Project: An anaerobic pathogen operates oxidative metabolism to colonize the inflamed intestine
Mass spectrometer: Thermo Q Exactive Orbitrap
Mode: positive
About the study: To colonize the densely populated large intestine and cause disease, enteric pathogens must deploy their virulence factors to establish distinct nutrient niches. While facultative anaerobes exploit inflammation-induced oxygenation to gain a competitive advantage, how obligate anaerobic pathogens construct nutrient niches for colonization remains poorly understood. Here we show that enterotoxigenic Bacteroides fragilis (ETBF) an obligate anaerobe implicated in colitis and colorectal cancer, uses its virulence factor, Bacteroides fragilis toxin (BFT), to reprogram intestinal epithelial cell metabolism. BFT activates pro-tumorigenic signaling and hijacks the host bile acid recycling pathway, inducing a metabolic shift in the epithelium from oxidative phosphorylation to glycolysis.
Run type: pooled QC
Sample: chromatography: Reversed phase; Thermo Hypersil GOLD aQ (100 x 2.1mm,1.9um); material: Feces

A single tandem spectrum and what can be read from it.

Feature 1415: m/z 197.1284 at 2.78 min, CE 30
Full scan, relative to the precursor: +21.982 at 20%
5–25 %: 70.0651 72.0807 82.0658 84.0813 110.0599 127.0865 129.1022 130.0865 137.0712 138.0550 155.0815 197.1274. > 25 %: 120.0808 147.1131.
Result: Best ion formula, uncertain: C10H17N2O2+. Estimated probability 0.76.
Peaks: 70.0651 C4H8N+; 72.0807 C4H10N+; 82.0658 C5H8N+; 84.0813 C5H10N+; 110.0599 C6H8NO+ loss of C4H9NO; 120.0808 C8H10N+ loss of C2H7NO2; 127.0865 C6H11N2O+ loss of C4H6O; 129.1022 C6H13N2O+ loss of C4H4O; 130.0865 C6H12NO2+ loss of C4H5N; 137.0712 C7H9N2O+ loss of C3H8O; 138.0550 C7H8NO2+ loss of C3H9N; 147.1131 C6H15N2O2+ loss of C4H2; 155.0815 C7H11N2O2+ loss of C3H6; 197.1274 C10H17N2O2+ precursor
